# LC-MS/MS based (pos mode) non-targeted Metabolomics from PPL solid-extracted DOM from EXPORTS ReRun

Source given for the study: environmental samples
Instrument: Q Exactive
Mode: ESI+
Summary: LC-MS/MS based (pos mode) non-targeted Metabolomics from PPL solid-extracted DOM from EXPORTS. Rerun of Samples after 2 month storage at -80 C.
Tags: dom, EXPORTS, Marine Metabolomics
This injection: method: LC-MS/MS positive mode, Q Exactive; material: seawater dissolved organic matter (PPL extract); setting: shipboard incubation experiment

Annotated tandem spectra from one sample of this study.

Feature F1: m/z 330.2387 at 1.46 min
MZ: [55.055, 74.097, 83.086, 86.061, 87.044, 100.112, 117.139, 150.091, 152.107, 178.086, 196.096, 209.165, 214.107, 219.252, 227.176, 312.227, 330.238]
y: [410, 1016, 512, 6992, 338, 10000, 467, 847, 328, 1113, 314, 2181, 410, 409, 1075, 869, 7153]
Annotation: Ion formula C16H32N3O4+; adduct and structure open.
Assigned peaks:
  m/z 55.055 C4H7+
  m/z 74.097 C4H12N+
  m/z 83.086 C6H11+
  m/z 86.061 C4H8NO+
  m/z 100.112 C6H14N+
  m/z 117.139 C6H17N2+
  m/z 150.091 C9H12NO+
  m/z 178.086 C10H12NO2+
  m/z 209.165 C12H21N2O+
  m/z 227.176 C12H23N2O2+
  m/z 330.238 precursor

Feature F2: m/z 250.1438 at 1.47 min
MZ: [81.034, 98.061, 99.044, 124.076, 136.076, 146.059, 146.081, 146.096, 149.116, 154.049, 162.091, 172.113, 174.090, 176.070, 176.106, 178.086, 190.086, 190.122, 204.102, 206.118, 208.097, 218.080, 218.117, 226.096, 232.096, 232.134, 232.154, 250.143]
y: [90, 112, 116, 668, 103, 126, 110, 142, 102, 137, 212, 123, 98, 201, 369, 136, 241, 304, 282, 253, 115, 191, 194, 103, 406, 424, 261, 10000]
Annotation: Ion formula C14H20NO3+; adduct and structure open.
Assigned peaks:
  m/z 81.034 C5H5O+
  m/z 98.061 C5H8NO+
  m/z 99.044 C5H7O2+
  m/z 124.076 C7H10NO+
  m/z 136.076 C8H10NO+
  m/z 146.059 C9H8NO+
  m/z 146.081 C6H12NO3+
  m/z 146.096 C10H12N+
  m/z 154.049 C7H8NO3+ (loss of C7H12)
  m/z 162.091 C10H12NO+ (loss of C4H8O2)
  m/z 172.113 C12H14N+ (loss of C2H6O3)
  m/z 176.070 C10H10NO2+ (loss of C4H10O)
  m/z 176.106 C11H14NO+ (loss of C3H6O2)
  m/z 178.086 C10H12NO2+ (loss of C4H8O)
  m/z 190.086 C11H12NO2+ (loss of C3H8O)
  m/z 190.122 C12H16NO+ (loss of C2H4O2)
  m/z 204.102 C12H14NO2+ (loss of C2H6O)
  m/z 206.118 C12H16NO2+ (loss of C2H4O)
  m/z 208.097 C11H14NO3+ (loss of C3H6)
  m/z 218.117 C13H16NO2+ (loss of CH4O)
  m/z 232.134 C14H18NO2+ (loss of H2O)
  m/z 250.143 precursor

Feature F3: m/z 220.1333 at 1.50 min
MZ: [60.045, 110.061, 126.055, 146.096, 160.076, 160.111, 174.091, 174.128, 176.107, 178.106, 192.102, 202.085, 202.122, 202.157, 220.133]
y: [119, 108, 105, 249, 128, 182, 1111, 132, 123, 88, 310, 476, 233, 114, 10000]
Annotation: Ion formula C13H18NO2+; adduct and structure open.
Assigned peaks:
  m/z 60.045 C2H6NO+
  m/z 110.061 C6H8NO+
  m/z 126.055 C6H8NO2+ (loss of C7H10)
  m/z 146.096 C10H12N+ (loss of C3H6O2)
  m/z 160.076 C10H10NO+ (loss of C3H8O)
  m/z 174.091 C11H12NO+ (loss of C2H6O)
  m/z 174.128 C12H16N+ (loss of CH2O2)
  m/z 176.107 C11H14NO+ (loss of C2H4O)
  m/z 192.102 C11H14NO2+ (loss of C2H4)
  m/z 220.133 precursor
